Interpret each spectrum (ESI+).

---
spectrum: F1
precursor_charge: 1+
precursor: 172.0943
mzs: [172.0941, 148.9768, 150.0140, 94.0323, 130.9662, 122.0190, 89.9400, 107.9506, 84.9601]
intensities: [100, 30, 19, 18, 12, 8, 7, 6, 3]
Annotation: No annotation. RT = 4.0 min

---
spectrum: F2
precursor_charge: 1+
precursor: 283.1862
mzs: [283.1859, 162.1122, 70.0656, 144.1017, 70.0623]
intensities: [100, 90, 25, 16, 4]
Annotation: Ion C11H27N2O6+, likely [M+H]+ of C11H26N2O6; structure open. Confidence 0.97. RT = 4.3 min.
Possible structures for C11H26N2O6 [M+H]+ (probability): Bis-tris propane, OCC(CO)(CO)NCCCNC(CO)(CO)CO: 30% | OCC(O)C(O)CNCCCNCC(O)C(O)CO (in silico): 4% | CCC(N(CO)C(CO)CO)N(CO)C(CO)CO: 4% | none of these: 62%
Peak assignments: 283.1859 precursor | 162.1122 C7H16NO3+ | 144.1017 C7H14NO2+ | 70.0656 C4H8N+

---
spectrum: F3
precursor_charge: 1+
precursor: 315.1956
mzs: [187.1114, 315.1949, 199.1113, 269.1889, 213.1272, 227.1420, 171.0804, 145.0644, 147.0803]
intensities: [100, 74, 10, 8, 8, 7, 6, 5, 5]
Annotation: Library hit: 1,4a-dimethyl-9-oxo-7-propan-2-yl-3,4,10,10a-tetrahydro-2H-phenanthrene-1-carboxylic acid; C20H26O3; [M+H]+; CC(C)c1ccc2c(c1)C(=O)CC1C(C)(C(=O)O)CCCC21C. Belongs to Prenol lipids. RT = 4.3 min.
Peak assignments: 315.1949 precursor | 269.1889 C19H25O+ | 227.1420 C16H19O+ | 213.1272 C15H17O+ | 199.1113 C14H15O+ | 187.1114 C13H15O+ | 171.0804 C12H11O+ | 147.0803 C10H11O+ | 145.0644 C10H9O+

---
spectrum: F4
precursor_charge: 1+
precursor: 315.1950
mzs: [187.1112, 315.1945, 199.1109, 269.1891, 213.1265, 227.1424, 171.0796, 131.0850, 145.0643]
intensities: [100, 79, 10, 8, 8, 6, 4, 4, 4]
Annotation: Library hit: 1,4a-dimethyl-9-oxo-7-propan-2-yl-3,4,10,10a-tetrahydro-2H-phenanthrene-1-carboxylic acid; C20H26O3; [M+H]+; CC(C)c1ccc2c(c1)C(=O)CC1C(C)(C(=O)O)CCCC21C. RT = 4.3 min.
Peak assignments: 315.1945 precursor | 269.1891 C19H25O+ | 227.1424 C16H19O+ | 213.1265 C15H17O+ | 199.1109 C14H15O+ | 187.1112 C13H15O+ | 171.0796 C12H11O+ | 145.0643 C10H9O+ | 131.0850 C10H11+

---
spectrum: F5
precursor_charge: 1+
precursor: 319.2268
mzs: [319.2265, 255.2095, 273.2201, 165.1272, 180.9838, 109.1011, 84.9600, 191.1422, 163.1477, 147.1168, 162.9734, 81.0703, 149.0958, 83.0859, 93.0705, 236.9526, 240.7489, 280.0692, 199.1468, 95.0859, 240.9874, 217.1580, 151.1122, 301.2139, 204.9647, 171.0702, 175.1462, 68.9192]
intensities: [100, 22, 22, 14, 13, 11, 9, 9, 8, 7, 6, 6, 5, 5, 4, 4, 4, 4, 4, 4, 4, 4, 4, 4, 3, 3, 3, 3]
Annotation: Composition C20H31O3+; not identified further. Confidence 1.00. RT = 4.5 min.
Peak assignments: 319.2265 precursor | 273.2201 C19H29O+ | 255.2095 C19H27+ | 217.1580 C15H21O+ | 199.1468 C15H19+ | 191.1422 C13H19O+ | 165.1272 C11H17O+ | 163.1477 C12H19+ | 151.1122 C10H15O+ | 149.0958 C10H13O+ | 147.1168 C11H15+ | 109.1011 C8H13+ | 95.0859 C7H11+ | 93.0705 C7H9+ | 83.0859 C6H11+ | 81.0703 C6H9+

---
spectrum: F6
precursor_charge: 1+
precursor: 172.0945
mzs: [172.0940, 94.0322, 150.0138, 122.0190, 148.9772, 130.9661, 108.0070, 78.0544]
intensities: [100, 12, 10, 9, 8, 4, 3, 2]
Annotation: Unassigned. RT = 5.0 min

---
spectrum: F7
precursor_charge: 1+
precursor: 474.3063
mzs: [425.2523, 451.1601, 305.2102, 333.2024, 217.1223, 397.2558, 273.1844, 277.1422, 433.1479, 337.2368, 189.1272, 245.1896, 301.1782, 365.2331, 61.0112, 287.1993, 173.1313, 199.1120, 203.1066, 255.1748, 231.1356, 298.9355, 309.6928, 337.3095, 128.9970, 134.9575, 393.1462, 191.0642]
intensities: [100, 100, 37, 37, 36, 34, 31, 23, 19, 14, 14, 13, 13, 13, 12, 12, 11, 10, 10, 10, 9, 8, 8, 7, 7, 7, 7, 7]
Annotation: Unassigned. RT = 5.1 min

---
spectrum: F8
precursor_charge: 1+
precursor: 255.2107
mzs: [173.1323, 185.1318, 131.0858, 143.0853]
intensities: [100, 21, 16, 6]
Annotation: Composition C19H27+; not identified further. Confidence 1.00. RT = 5.2 min.
Peak assignments: 185.1318 C14H17+ | 173.1323 C13H17+ | 143.0853 C11H11+ | 131.0858 C10H11+

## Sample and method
MS platform: LTQ Orbitrap
Study design: A set of pure natural compounds isolated from various plant species by a company, run as standards for MS/MS spectral library building. No experimental comparison is designed.
Preparation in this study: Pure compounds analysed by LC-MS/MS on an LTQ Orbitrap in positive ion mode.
Run type: standard
Material: pure plant-isolated natural compound
Method: LTQ Orbitrap, positive mode
Title: MSMS-Chooser-[PF078-Stds-01]
